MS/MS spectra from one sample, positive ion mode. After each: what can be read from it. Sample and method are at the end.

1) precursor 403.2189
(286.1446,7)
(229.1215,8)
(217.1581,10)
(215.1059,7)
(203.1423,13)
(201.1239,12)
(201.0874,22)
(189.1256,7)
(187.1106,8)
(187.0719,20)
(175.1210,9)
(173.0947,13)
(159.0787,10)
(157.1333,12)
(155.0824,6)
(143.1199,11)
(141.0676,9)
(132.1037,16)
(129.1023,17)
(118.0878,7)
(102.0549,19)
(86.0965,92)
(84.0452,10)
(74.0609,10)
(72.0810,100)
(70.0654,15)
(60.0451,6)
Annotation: C17H31N4O7+; most likely C17H30N4O7 as [M+H]+. No structure assigned. Eluted at 1.4 min.
Peak formulas, by exact mass: m/z 60.0451 C2H6NO+; m/z 70.0654 C4H8N+; m/z 72.0810 C4H10N+; m/z 74.0609 C3H8NO+; m/z 84.0452 C4H6NO+; m/z 86.0965 C5H12N+; m/z 102.0549 C4H8NO2+; m/z 129.1023 C6H13N2O+; m/z 155.0824 C7H11N2O2+; m/z 157.1333 C8H17N2O+; m/z 173.0947 C10H11N3+•; m/z 187.0719 C7H11N2O4+; m/z 201.0874 C8H13N2O4+; m/z 201.1239 C9H17N2O3+; m/z 203.1423 C14H19O+; m/z 215.1059 C14H15O2+ loss of C3H16N4O5; m/z 217.1581 C15H21O+ loss of C2H10N4O6; m/z 229.1215 C15H17O2+ loss of C2H14N4O5

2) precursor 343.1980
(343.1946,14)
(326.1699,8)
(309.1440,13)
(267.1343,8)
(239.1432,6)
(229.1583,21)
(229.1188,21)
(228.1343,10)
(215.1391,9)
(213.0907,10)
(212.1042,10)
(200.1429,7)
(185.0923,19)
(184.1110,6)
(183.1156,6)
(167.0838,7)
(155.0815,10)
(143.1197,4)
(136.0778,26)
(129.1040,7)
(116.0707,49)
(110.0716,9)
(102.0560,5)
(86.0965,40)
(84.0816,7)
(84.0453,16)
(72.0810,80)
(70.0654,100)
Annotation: C15H27N4O5+; most likely C15H26N4O5 as [M+H]+. No structure assigned. Eluted at 1.5 min.
Ranked candidates for C15H26N4O5 [M+H]+: Asn-Ile-Pro, CCC(C)C(NC(=O)C(N)CC(N)=O)C(=O)N1CCCC1C(=O)O, p=11%; Asn-Leu-Pro, CC(C)CC(NC(=O)C(N)CC(N)=O)C(=O)N1CCCC1C(=O)O, p=6%; not listed, p=83%
Peak formulas, by exact mass: m/z 70.0654 C4H8N+; m/z 72.0810 C4H10N+; m/z 84.0453 C4H6NO+; m/z 84.0816 C5H10N+; m/z 86.0965 C5H12N+; m/z 102.0560 C4H8NO2+; m/z 110.0716 C5H8N3+; m/z 116.0707 C5H10NO2+; m/z 155.0815 C7H11N2O2+ loss of C8H16N2O3; m/z 184.1110 C13H14N+ loss of C2H13N3O5; m/z 185.0923 C8H13N2O3+ loss of C7H14N2O2; m/z 200.1429 C14H18N+ loss of CH9N3O5; m/z 215.1391 C10H19N2O3+ loss of C5H8N2O2; m/z 228.1343 C10H18N3O3+ loss of C5H9NO2; m/z 229.1188 C10H17N2O4+ loss of C5H10N2O; m/z 229.1583 C14H19N3+•; m/z 267.1343 C13H19N2O4+ loss of C2H8N2O; m/z 326.1699 C15H24N3O5+ loss of NH3; m/z 343.1946 C15H27N4O5+ (precursor)

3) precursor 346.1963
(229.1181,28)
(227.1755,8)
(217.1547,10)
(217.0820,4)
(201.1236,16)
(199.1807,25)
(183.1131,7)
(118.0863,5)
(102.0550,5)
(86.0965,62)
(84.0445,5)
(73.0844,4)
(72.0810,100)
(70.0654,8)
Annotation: C15H28N3O6+; most likely C15H27N3O6 as [M+H]+. No structure assigned. Eluted at 1.5 min.
Peak formulas, by exact mass: m/z 70.0654 C4H8N+; m/z 72.0810 C4H10N+; m/z 84.0445 C4H6NO+; m/z 86.0965 C5H12N+; m/z 102.0550 C4H8NO2+; m/z 118.0863 C5H12NO2+; m/z 183.1131 C9H15N2O2+ loss of C6H13NO4; m/z 199.1807 C11H23N2O+ loss of C4H5NO5; m/z 201.1236 C9H17N2O3+ loss of C6H11NO3; m/z 217.0820 C8H13N2O5+ loss of C7H15NO; m/z 217.1547 C10H21N2O3+ loss of C5H7NO3; m/z 227.1755 C12H23N2O2+ loss of C3H5NO4; m/z 229.1181 C10H17N2O4+ loss of C5H11NO2

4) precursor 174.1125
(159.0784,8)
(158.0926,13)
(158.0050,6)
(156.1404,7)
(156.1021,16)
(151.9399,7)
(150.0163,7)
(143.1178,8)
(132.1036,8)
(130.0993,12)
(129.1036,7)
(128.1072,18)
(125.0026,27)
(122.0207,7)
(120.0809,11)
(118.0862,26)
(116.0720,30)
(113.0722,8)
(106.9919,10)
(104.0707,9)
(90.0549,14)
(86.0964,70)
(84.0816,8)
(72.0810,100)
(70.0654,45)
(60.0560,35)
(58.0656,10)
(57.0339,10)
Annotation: C8H16NO3+; most likely C8H15NO3 as [M+H]+. No structure assigned. Likely class: Carboxylic acids and derivatives. Eluted at 1.8 min.
Peak formulas, by exact mass: m/z 57.0339 C3H5O+ loss of C5H11NO2; m/z 58.0656 C3H8N+ loss of C5H8O3; m/z 70.0654 C4H8N+ loss of C4H8O3; m/z 72.0810 C4H10N+ loss of C4H6O3; m/z 84.0816 C5H10N+ loss of C3H6O3; m/z 86.0964 C5H12N+ loss of C3H4O3; m/z 90.0549 C3H8NO2+ loss of C5H8O; m/z 104.0707 C4H10NO2+ loss of C4H6O; m/z 118.0862 C5H12NO2+ loss of C3H4O; m/z 120.0809 C8H10N+ loss of 3 H2O; m/z 128.1072 C7H14NO+ loss of CH2O2; m/z 156.1021 C8H14NO2+ loss of H2O

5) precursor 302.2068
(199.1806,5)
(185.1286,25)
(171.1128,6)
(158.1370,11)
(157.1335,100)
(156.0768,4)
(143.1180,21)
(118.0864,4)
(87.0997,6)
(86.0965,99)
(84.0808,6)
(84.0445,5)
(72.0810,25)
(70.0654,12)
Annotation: C14H28N3O4+; most likely C14H27N3O4 as [M+H]+. No structure assigned. Eluted at 1.8 min.
Peak formulas, by exact mass: m/z 70.0654 C4H8N+; m/z 72.0810 C4H10N+; m/z 84.0445 C4H6NO+; m/z 84.0808 C5H10N+; m/z 86.0965 C5H12N+; m/z 118.0864 C5H12NO2+ loss of C9H16N2O2; m/z 143.1180 C7H15N2O+ loss of C7H13NO3; m/z 156.0768 C6H10N3O2+ loss of C8H18O2; m/z 157.1335 C8H17N2O+ loss of C6H11NO3; m/z 171.1128 C8H15N2O2+ loss of C6H13NO2; m/z 185.1286 C9H17N2O2+ loss of C5H11NO2; m/z 199.1806 C11H23N2O+ loss of C3H5NO3

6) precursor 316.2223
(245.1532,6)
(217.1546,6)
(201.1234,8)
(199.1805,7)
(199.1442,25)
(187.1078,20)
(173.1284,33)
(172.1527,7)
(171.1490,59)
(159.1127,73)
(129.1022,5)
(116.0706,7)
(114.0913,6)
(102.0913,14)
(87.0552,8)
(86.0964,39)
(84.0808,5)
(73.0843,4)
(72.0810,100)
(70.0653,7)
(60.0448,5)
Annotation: C15H30N3O4+; most likely C15H29N3O4 as [M+H]+. No structure assigned. Eluted at 1.9 min.
Ranked candidates for C15H29N3O4 [M+H]+: CC(C)C(N)C(=O)NC(C(=O)NC(C(=O)O)C(C)C)C(C)C, p=23%; not listed, p=77%
Peak formulas, by exact mass: m/z 60.0448 C2H6NO+; m/z 70.0653 C4H8N+; m/z 72.0810 C4H10N+; m/z 84.0808 C5H10N+; m/z 86.0964 C5H12N+; m/z 87.0552 C3H7N2O+; m/z 102.0913 C5H12NO+; m/z 114.0913 C6H12NO+; m/z 116.0706 C5H10NO2+; m/z 129.1022 C6H13N2O+ loss of C9H17NO3; m/z 159.1127 C7H15N2O2+ loss of C8H15NO2; m/z 171.1490 C9H19N2O+ loss of C6H11NO3; m/z 173.1284 C8H17N2O2+ loss of C7H13NO2; m/z 187.1078 C8H15N2O3+ loss of C7H15NO; m/z 199.1442 C10H19N2O2+ loss of C5H11NO2; m/z 199.1805 C11H23N2O+ loss of C4H7NO3; m/z 201.1234 C9H17N2O3+ loss of C6H13NO; m/z 217.1546 C10H21N2O3+ loss of C5H9NO

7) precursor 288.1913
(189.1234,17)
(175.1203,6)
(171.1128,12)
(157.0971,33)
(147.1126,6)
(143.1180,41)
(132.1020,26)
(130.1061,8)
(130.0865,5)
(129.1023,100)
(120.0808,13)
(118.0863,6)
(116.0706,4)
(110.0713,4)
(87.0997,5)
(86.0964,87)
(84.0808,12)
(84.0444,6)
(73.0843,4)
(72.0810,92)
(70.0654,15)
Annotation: C13H26N3O4+; most likely C13H25N3O4 as [M+H]+. No structure assigned. Likely class: Carboxylic acids and derivatives. Eluted at 2.0 min.
Ranked candidates for C13H25N3O4 [M+H]+: Gly-Val-Leu, CC(C)CC(NC(=O)C(NC(=O)CN)C(C)C)C(=O)O, p=32%; Gly-Val-Ile, CCC(C)C(NC(=O)C(NC(=O)CN)C(C)C)C(=O)O, p=7%; not listed, p=61%
Peak formulas, by exact mass: m/z 70.0654 C4H8N+; m/z 72.0810 C4H10N+; m/z 84.0444 C4H6NO+; m/z 84.0808 C5H10N+; m/z 86.0964 C5H12N+; m/z 110.0713 C5H8N3+ loss of C8H18O4; m/z 116.0706 C5H10NO2+ loss of C8H16N2O2; m/z 118.0863 C5H12NO2+ loss of C8H14N2O2; m/z 120.0808 C8H10N+ loss of C5H16N2O4; m/z 129.1023 C6H13N2O+ loss of C7H13NO3; m/z 130.0865 C6H12NO2+ loss of C7H14N2O2; m/z 132.1020 C6H14NO2+ loss of C7H12N2O2; m/z 143.1180 C7H15N2O+ loss of C6H11NO3; m/z 147.1126 C6H15N2O2+ loss of C7H11NO2; m/z 157.0971 C7H13N2O2+ loss of C6H13NO2; m/z 171.1128 C8H15N2O2+ loss of C5H11NO2; m/z 189.1234 C8H17N2O3+ loss of C5H9NO

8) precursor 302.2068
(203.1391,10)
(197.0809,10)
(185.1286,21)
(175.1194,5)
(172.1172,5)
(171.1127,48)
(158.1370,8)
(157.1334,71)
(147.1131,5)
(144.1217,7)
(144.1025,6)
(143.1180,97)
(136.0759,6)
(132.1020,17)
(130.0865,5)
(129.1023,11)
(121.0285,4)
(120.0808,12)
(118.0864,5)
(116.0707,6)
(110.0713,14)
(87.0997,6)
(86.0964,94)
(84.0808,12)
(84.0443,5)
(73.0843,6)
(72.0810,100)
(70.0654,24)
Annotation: C14H28N3O4+; most likely C14H27N3O4 as [M+H]+. No structure assigned. Eluted at 2.0 min.
Ranked candidates for C14H27N3O4 [M+H]+: Ala-Val-Ile, CCC(C)C(NC(=O)C(NC(=O)C(C)N)C(C)C)C(=O)O, p=17%; Ala-Val-Leu, CC(C)CC(NC(=O)C(NC(=O)C(C)N)C(C)C)C(=O)O, p=12%; not listed, p=71%
Peak formulas, by exact mass: m/z 70.0654 C4H8N+; m/z 72.0810 C4H10N+; m/z 84.0443 C4H6NO+; m/z 84.0808 C5H10N+; m/z 86.0964 C5H12N+; m/z 110.0713 C5H8N3+ loss of C9H20O4; m/z 116.0707 C5H10NO2+ loss of C9H18N2O2; m/z 118.0864 C5H12NO2+ loss of C9H16N2O2; m/z 120.0808 C8H10N+ loss of C6H18N2O4; m/z 121.0285 C7H5O2+ loss of C7H23N3O2; m/z 129.1023 C6H13N2O+ loss of C8H15NO3; m/z 130.0865 C6H12NO2+ loss of C8H16N2O2; m/z 132.1020 C6H14NO2+ loss of C8H14N2O2; m/z 136.0759 C8H10NO+ loss of C6H18N2O3; m/z 143.1180 C7H15N2O+ loss of C7H13NO3; m/z 144.1025 C7H14NO2+ loss of C7H14N2O2; m/z 147.1131 C6H15N2O2+ loss of C8H13NO2; m/z 157.1334 C8H17N2O+ loss of C6H11NO3; m/z 171.1127 C8H15N2O2+ loss of C6H13NO2; m/z 185.1286 C9H17N2O2+ loss of C5H11NO2; m/z 203.1391 C9H19N2O3+ loss of C5H9NO

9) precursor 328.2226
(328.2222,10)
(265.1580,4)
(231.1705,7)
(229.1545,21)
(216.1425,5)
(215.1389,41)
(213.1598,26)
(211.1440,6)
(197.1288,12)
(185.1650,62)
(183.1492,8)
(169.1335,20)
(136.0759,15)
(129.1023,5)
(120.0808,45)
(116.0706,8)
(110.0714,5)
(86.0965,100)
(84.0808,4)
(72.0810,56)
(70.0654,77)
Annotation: C16H30N3O4+; most likely C16H29N3O4 as [M+H]+. No structure assigned. Likely class: Carboxylic acids and derivatives. Eluted at 2.1 min.
Ranked candidates for C16H29N3O4 [M+H]+: Ile-Val-Pro, CCC(C)C(N)C(=O)NC(C(=O)N1CCCC1C(=O)O)C(C)C, p=8%; Leu-Val-Pro, CC(C)CC(N)C(=O)NC(C(=O)N1CCCC1C(=O)O)C(C)C, p=5%; not listed, p=87%
Peak formulas, by exact mass: m/z 70.0654 C4H8N+; m/z 72.0810 C4H10N+; m/z 84.0808 C5H10N+; m/z 86.0965 C5H12N+; m/z 110.0714 C5H8N3+; m/z 116.0706 C5H10NO2+; m/z 120.0808 C8H10N+; m/z 129.1023 C6H13N2O+ loss of C10H17NO3; m/z 136.0759 C8H10NO+ loss of C8H20N2O3; m/z 169.1335 C9H17N2O+ loss of C7H13NO3; m/z 183.1492 C10H19N2O+ loss of C6H11NO3; m/z 185.1650 C10H21N2O+ loss of C6H9NO3; m/z 197.1288 C10H17N2O2+ loss of C6H13NO2; m/z 211.1440 C11H19N2O2+ loss of C5H11NO2; m/z 213.1598 C11H21N2O2+ loss of C5H9NO2; m/z 215.1389 C10H19N2O3+ loss of C6H11NO; m/z 229.1545 C11H21N2O3+ loss of C5H9NO; m/z 231.1705 C11H23N2O3+ loss of C5H7NO; m/z 328.2222 C16H30N3O4+ (precursor)

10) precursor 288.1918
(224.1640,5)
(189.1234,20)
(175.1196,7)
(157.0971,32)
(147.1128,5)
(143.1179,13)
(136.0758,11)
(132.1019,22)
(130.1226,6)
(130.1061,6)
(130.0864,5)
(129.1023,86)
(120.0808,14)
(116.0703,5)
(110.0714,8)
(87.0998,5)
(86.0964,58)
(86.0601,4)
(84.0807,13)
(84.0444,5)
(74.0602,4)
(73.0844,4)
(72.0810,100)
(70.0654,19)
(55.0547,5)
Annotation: C13H26N3O4+; most likely C13H25N3O4 as [M+H]+. No structure assigned. Eluted at 2.2 min.
Ranked candidates for C13H25N3O4 [M+H]+: Val-Gly-Ile, CCC(C)C(NC(=O)CNC(=O)C(N)C(C)C)C(=O)O, p=36%; Val-Gly-Leu, CC(C)CC(NC(=O)CNC(=O)C(N)C(C)C)C(=O)O, p=9%; not listed, p=55%
Peak formulas, by exact mass: m/z 55.0547 C4H7+; m/z 70.0654 C4H8N+; m/z 72.0810 C4H10N+; m/z 74.0602 C3H8NO+; m/z 84.0444 C4H6NO+; m/z 84.0807 C5H10N+; m/z 86.0601 C4H8NO+; m/z 86.0964 C5H12N+; m/z 110.0714 C5H8N3+ loss of C8H18O4; m/z 116.0703 C5H10NO2+ loss of C8H16N2O2; m/z 120.0808 C8H10N+ loss of C5H16N2O4; m/z 129.1023 C6H13N2O+ loss of C7H13NO3; m/z 130.0864 C6H12NO2+ loss of C7H14N2O2; m/z 130.1226 C7H16NO+ loss of C6H10N2O3; m/z 132.1019 C6H14NO2+ loss of C7H12N2O2; m/z 136.0758 C8H10NO+ loss of C5H16N2O3; m/z 143.1179 C7H15N2O+ loss of C6H11NO3; m/z 147.1128 C6H15N2O2+ loss of C7H11NO2; m/z 157.0971 C7H13N2O2+ loss of C6H13NO2; m/z 189.1234 C8H17N2O3+ loss of C5H9NO

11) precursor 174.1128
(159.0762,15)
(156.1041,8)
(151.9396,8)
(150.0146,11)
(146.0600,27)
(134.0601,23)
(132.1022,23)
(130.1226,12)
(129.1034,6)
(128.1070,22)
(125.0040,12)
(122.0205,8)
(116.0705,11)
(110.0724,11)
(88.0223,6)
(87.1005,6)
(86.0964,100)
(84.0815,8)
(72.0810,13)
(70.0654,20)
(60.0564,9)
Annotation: C8H16NO3+; most likely C8H15NO3 as [M+H]+. No structure assigned. Eluted at 2.2 min.
Ranked candidates for C8H15NO3 [M+H]+: N-acetyl-l-leucine, CC(=O)NC(CC(C)C)C(=O)O, p=23%; N-Acetyl-allo-isoleucine, CCC(C)C(NC(C)=O)C(=O)O, p=12%; N-acetyl-d-norleucine, CCCCC(NC(C)=O)C(=O)O, p=10%; not listed, p=55%
Peak formulas, by exact mass: m/z 70.0654 C4H8N+ loss of C4H8O3; m/z 72.0810 C4H10N+ loss of C4H6O3; m/z 84.0815 C5H10N+ loss of C3H6O3; m/z 86.0964 C5H12N+ loss of C3H4O3; m/z 116.0705 C5H10NO2+ loss of C3H6O; m/z 128.1070 C7H14NO+ loss of CH2O2; m/z 130.1226 C7H16NO+ loss of CO2; m/z 132.1022 C6H14NO2+ loss of C2H2O

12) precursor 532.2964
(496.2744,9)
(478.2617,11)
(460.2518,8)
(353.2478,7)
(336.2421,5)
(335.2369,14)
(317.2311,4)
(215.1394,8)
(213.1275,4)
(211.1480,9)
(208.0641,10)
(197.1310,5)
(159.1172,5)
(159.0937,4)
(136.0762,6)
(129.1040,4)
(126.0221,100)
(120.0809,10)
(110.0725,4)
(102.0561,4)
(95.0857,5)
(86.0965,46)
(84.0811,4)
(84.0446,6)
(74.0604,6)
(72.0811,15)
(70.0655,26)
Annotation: C26H46NO8S+; most likely C26H45NO8S as [M+H]+. No structure assigned. Eluted at 2.6 min.
Ranked candidates for C26H45NO8S [M+H]+: CC(CCC(=O)NCCS(=O)(=O)O)C1CCC2(O)C3C(O)CC4CC(O)CC(O)C4(C)C3CCC12C, p=4%; CC(CCC(=O)NCCS(=O)(=O)O)C1CCC2C3C(O)C(O)C4CC(O)CCC4(C)C3CC(O)C12C (in silico), p=3%; CC(CCC(=O)NCCS(=O)(=O)O)C1C(O)CC2C3C(O)C(O)C4CC(O)CCC4(C)C3CCC21C (in silico), p=3%; not listed, p=90%
Peak formulas, by exact mass: m/z 70.0655 C4H8N+; m/z 72.0811 C4H10N+; m/z 74.0604 C3H8NO+; m/z 84.0446 C4H6NO+; m/z 84.0811 C5H10N+; m/z 86.0965 C5H12N+; m/z 95.0857 C7H11+; m/z 120.0809 C8H10N+; m/z 126.0221 C2H8NO3S+; m/z 136.0762 C8H10NO+; m/z 159.1172 C12H15+; m/z 208.0641 C7H14NO4S+; m/z 211.1480 C16H19+; m/z 213.1275 C15H17O+; m/z 335.2369 C24H31O+ loss of C2H15NO7S; m/z 353.2478 C24H33O2+ loss of C2H13NO6S; m/z 460.2518 C26H38NO4S+ loss of H8O4; m/z 478.2617 C26H40NO5S+ loss of 3 H2O; m/z 496.2744 C26H42NO6S+ loss of 2 H2O

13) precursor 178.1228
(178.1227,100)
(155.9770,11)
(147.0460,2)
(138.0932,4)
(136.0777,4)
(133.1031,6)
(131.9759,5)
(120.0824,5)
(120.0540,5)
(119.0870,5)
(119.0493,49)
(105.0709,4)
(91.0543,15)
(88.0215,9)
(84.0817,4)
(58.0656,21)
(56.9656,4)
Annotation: C11H16NO+; most likely C11H15NO as [M+H]+. No structure assigned. Eluted at 2.7 min.
Peak formulas, by exact mass: m/z 58.0656 C3H8N+ loss of C8H8O; m/z 84.0817 C5H10N+ loss of C6H6O; m/z 91.0543 C7H7+ loss of C4H9NO; m/z 105.0709 C8H9+ loss of C3H7NO; m/z 119.0493 C8H7O+ loss of C3H9N; m/z 178.1227 C11H16NO+ (precursor)

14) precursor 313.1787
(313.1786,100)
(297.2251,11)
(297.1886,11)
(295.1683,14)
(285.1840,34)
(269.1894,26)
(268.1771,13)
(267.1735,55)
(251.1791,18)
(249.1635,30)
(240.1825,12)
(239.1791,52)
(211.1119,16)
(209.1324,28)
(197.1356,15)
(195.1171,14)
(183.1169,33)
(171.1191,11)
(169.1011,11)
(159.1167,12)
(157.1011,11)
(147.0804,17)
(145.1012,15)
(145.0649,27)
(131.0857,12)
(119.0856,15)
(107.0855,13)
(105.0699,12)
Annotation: Ion formula C20H25O3+; adduct and structure open. Eluted at 3.0 min.
Peak formulas, by exact mass: m/z 105.0699 C8H9+; m/z 107.0855 C8H11+; m/z 119.0856 C9H11+ loss of C11H14O3; m/z 131.0857 C10H11+ loss of C10H14O3; m/z 145.0649 C10H9O+ loss of C10H16O2; m/z 145.1012 C11H13+ loss of C9H12O3; m/z 147.0804 C10H11O+ loss of C10H14O2; m/z 157.1011 C12H13+ loss of C8H12O3; m/z 159.1167 C12H15+ loss of C8H10O3; m/z 169.1011 C13H13+ loss of C7H12O3; m/z 183.1169 C14H15+ loss of C6H10O3; m/z 195.1171 C15H15+ loss of C5H10O3; m/z 209.1324 C16H17+ loss of C4H8O3; m/z 211.1119 C15H15O+ loss of C5H10O2; m/z 239.1791 C18H23+ loss of C2H2O3; m/z 249.1635 C19H21+ loss of CH2O2 + H2O; m/z 251.1791 C19H23+ loss of CH2O3; m/z 267.1735 C19H23O+ loss of CH2O2; m/z 269.1894 C19H25O+ loss of CO2; m/z 285.1840 C19H25O2+ loss of CO; m/z 295.1683 C20H23O2+ loss of H2O; m/z 313.1786 C20H25O3+ (precursor)

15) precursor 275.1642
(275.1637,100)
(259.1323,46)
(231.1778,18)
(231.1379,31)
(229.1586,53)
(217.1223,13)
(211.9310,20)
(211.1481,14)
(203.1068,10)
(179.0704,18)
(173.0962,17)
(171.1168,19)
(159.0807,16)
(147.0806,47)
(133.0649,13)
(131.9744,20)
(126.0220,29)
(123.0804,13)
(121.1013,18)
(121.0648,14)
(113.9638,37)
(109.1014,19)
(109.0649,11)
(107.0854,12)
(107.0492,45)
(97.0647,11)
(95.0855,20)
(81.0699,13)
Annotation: C17H23O3+; most likely C17H22O3 as [M+H]+. No structure assigned. Eluted at 3.1 min.
Ranked candidates for C17H22O3 [M+H]+: Podocarpic acid, CC1(C(=O)O)CCCC2(C)c3cc(O)ccc3CCC12, p=46%; 13-Hydroxy-8,11,13-podocarpatrien-18-oic acid, CC1(C(=O)O)CCCC2(C)c3ccc(O)cc3CCC12, p=14%; COc1ccc2c(c1)C1(C)CCCC(C)(C(=O)O)C1C2, p=3%; not listed, p=37%
Peak formulas, by exact mass: m/z 81.0699 C6H9+ loss of C11H14O3; m/z 95.0855 C7H11+ loss of C10H12O3; m/z 97.0647 C6H9O+ loss of C11H14O2; m/z 107.0492 C7H7O+ loss of C10H16O2; m/z 107.0854 C8H11+ loss of C9H12O3; m/z 109.0649 C7H9O+ loss of C10H14O2; m/z 109.1014 C8H13+ loss of C9H10O3; m/z 121.0648 C8H9O+ loss of C9H14O2; m/z 121.1013 C9H13+ loss of C8H10O3; m/z 123.0804 C8H11O+ loss of C9H12O2; m/z 133.0649 C9H9O+ loss of C8H14O2; m/z 147.0806 C10H11O+ loss of C7H12O2; m/z 159.0807 C11H11O+ loss of C6H12O2; m/z 171.1168 C13H15+ loss of C4H8O3; m/z 173.0962 C12H13O+ loss of C5H10O2; m/z 179.0704 C10H11O3+ loss of C7H12; m/z 203.1068 C13H15O2+ loss of C4H8O; m/z 211.1481 C16H19+ loss of CH2O2 + H2O; m/z 217.1223 C14H17O2+ loss of C3H6O; m/z 229.1586 C16H21O+ loss of CH2O2; m/z 231.1379 C15H19O2+ loss of C2H4O; m/z 259.1323 C16H19O3+ loss of CH4; m/z 275.1637 C17H23O3+ (precursor)

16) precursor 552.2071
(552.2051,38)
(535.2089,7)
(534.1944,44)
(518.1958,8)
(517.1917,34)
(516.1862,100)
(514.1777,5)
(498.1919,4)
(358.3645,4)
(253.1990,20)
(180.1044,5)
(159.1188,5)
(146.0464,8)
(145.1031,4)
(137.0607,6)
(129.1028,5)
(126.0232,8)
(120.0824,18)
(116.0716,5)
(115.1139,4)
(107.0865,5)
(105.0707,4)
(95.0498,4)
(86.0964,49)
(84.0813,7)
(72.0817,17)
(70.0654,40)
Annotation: Precursor ion composition C27H29F2N7O2P+; no structure assigned. Eluted at 3.1 min.

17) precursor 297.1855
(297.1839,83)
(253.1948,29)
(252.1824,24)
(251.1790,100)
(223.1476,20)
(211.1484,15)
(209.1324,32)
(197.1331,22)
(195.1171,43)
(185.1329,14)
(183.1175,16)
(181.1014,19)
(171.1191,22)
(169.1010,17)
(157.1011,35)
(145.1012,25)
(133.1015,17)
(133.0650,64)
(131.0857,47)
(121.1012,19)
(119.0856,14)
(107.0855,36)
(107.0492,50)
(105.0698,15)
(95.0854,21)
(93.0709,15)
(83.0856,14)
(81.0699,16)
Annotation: Ion formula C20H25O2+; adduct and structure open. Eluted at 3.2 min.
Peak formulas, by exact mass: m/z 81.0699 C6H9+; m/z 83.0856 C6H11+; m/z 93.0709 C7H9+; m/z 95.0854 C7H11+; m/z 105.0698 C8H9+ loss of C12H16O2; m/z 107.0492 C7H7O+ loss of C13H18O; m/z 107.0855 C8H11+ loss of C12H14O2; m/z 119.0856 C9H11+ loss of C11H14O2; m/z 121.1012 C9H13+ loss of C11H12O2; m/z 131.0857 C10H11+ loss of C10H14O2; m/z 133.0650 C9H9O+ loss of C11H16O; m/z 133.1015 C10H13+ loss of C10H12O2; m/z 145.1012 C11H13+ loss of C9H12O2; m/z 157.1011 C12H13+ loss of C8H12O2; m/z 169.1010 C13H13+ loss of C7H12O2; m/z 181.1014 C14H13+ loss of C6H12O2; m/z 183.1175 C14H15+ loss of C6H10O2; m/z 185.1329 C14H17+ loss of C6H8O2; m/z 195.1171 C15H15+ loss of C5H10O2; m/z 197.1331 C15H17+ loss of C5H8O2; m/z 209.1324 C16H17+ loss of C4H8O2; m/z 211.1484 C16H19+ loss of C4H6O2; m/z 223.1476 C17H19+ loss of C3H6O2; m/z 251.1790 C19H23+ loss of CH2O2; m/z 253.1948 C19H25+ loss of CO2; m/z 297.1839 C20H25O2+ (precursor)

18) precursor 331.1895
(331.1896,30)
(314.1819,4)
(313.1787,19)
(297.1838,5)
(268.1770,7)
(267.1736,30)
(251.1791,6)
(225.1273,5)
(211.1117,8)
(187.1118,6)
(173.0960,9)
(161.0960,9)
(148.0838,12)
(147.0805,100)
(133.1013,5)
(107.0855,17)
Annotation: Ion formula C20H27O4+; adduct and structure open. Eluted at 3.2 min.
Peak formulas, by exact mass: m/z 107.0855 C8H11+; m/z 133.1013 C10H13+ loss of C10H14O4; m/z 147.0805 C10H11O+ loss of C10H16O3; m/z 161.0960 C11H13O+ loss of C9H14O3; m/z 173.0960 C12H13O+ loss of C8H14O3; m/z 187.1118 C13H15O+ loss of C7H12O3; m/z 211.1117 C15H15O+ loss of C5H12O3; m/z 225.1273 C16H17O+ loss of C4H10O3; m/z 251.1791 C19H23+ loss of CH4O4; m/z 267.1736 C19H23O+ loss of CH2O2 + H2O; m/z 313.1787 C20H25O3+ loss of H2O; m/z 331.1896 C20H27O4+ (precursor)

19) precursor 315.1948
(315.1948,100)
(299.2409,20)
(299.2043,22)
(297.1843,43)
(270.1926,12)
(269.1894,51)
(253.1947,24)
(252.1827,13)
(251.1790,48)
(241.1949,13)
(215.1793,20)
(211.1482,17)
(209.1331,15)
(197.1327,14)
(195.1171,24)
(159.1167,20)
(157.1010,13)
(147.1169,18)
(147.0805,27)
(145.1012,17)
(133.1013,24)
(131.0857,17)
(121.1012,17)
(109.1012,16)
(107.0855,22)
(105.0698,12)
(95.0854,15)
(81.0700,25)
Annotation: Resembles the [M+H-H2O]+ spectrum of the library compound (CC1(C(=O)O)CCCC2(C)C1CCC13CC(CCC21)C1(CO)OC31, m/z 317.2111); the precursor differs by -H2. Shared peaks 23, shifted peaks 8. That gives C20H27O3+. The link is tentative. Eluted at 3.2 min.
Peak formulas, by exact mass: m/z 81.0700 C6H9+; m/z 95.0854 C7H11+; m/z 105.0698 C8H9+; m/z 107.0855 C8H11+; m/z 109.1012 C8H13+; m/z 121.1012 C9H13+ loss of C11H14O3; m/z 131.0857 C10H11+ loss of C10H16O3; m/z 133.1013 C10H13+ loss of C10H14O3; m/z 145.1012 C11H13+ loss of C9H14O3; m/z 147.1169 C11H15+ loss of C9H12O3; m/z 157.1010 C12H13+ loss of C8H14O3; m/z 159.1167 C12H15+ loss of C8H12O3; m/z 195.1171 C15H15+ loss of C5H12O3; m/z 197.1327 C15H17+ loss of C5H10O3; m/z 209.1331 C16H17+ loss of C4H10O3; m/z 211.1482 C16H19+ loss of C4H8O3; m/z 215.1793 C16H23+ loss of C4H4O3; m/z 241.1949 C18H25+ loss of C2H2O3; m/z 251.1790 C19H23+ loss of CH2O2 + H2O; m/z 253.1947 C19H25+ loss of CH2O3; m/z 269.1894 C19H25O+ loss of CH2O2; m/z 297.1843 C20H25O2+ loss of H2O; m/z 315.1948 C20H27O3+ (precursor)

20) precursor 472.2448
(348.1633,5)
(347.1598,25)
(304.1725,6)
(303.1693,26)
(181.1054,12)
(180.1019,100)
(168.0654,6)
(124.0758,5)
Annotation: No annotation. Eluted at 3.3 min.

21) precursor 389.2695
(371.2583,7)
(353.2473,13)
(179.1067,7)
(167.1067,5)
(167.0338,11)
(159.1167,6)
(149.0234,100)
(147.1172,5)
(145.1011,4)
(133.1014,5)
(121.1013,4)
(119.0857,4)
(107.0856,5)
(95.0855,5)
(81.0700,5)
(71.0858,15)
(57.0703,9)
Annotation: Ion formula C24H37O4+; adduct and structure open. Eluted at 3.3 min.
Peak formulas, by exact mass: m/z 57.0703 C4H9+; m/z 71.0858 C5H11+; m/z 81.0700 C6H9+; m/z 95.0855 C7H11+; m/z 107.0856 C8H11+; m/z 119.0857 C9H11+; m/z 121.1013 C9H13+; m/z 133.1014 C10H13+; m/z 145.1011 C11H13+; m/z 147.1172 C11H15+; m/z 149.0234 C8H5O3+; m/z 159.1167 C12H15+; m/z 167.0338 C8H7O4+; m/z 167.1067 C10H15O2+; m/z 179.1067 C11H15O2+; m/z 353.2473 C24H33O2+ loss of 2 H2O; m/z 371.2583 C24H35O3+ loss of H2O

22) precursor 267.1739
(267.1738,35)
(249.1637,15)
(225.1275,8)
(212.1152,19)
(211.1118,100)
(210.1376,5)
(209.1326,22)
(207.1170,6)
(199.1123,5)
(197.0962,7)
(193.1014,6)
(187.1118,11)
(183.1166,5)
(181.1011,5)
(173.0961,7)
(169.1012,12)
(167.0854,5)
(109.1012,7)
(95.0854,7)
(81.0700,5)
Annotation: Ion formula C19H23O+; adduct and structure open. Eluted at 3.4 min.
Peak formulas, by exact mass: m/z 81.0700 C6H9+ loss of C13H14O; m/z 95.0854 C7H11+ loss of C12H12O; m/z 109.1012 C8H13+ loss of C11H10O; m/z 167.0854 C13H11+ loss of C6H12O; m/z 169.1012 C13H13+ loss of C6H10O; m/z 173.0961 C12H13O+ loss of C7H10; m/z 181.1011 C14H13+ loss of C5H10O; m/z 183.1166 C14H15+ loss of C5H8O; m/z 187.1118 C13H15O+ loss of C6H8; m/z 193.1014 C15H13+ loss of C4H10O; m/z 197.0962 C14H13O+ loss of C5H10; m/z 199.1123 C14H15O+ loss of C5H8; m/z 207.1170 C16H15+ loss of C3H8O; m/z 209.1326 C16H17+ loss of C3H6O; m/z 211.1118 C15H15O+ loss of C4H8; m/z 225.1275 C16H17O+ loss of C3H6; m/z 249.1637 C19H21+ loss of H2O; m/z 267.1738 C19H23O+ (precursor)

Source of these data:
Source: Mus musculus
Instrument: Q-Exactive
Study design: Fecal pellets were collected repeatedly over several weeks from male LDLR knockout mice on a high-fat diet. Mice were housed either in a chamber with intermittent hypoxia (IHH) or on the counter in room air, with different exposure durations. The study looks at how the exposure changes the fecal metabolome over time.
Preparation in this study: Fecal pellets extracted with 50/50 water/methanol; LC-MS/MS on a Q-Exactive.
Material: feces
Latitude and longitude as deposited: 32.84 N, 117.26 W
Genotype: LDLR knockout
Time: collection 8
Setting: On counter
Extract: 50/50 water/methanol
Cage: 4
Dose: 8 weeks
Medium: high-fat diet
Treatment: room air control
Data set: Mouse Fecal Metabolites
Keywords: Mouse, Fecal, Feces
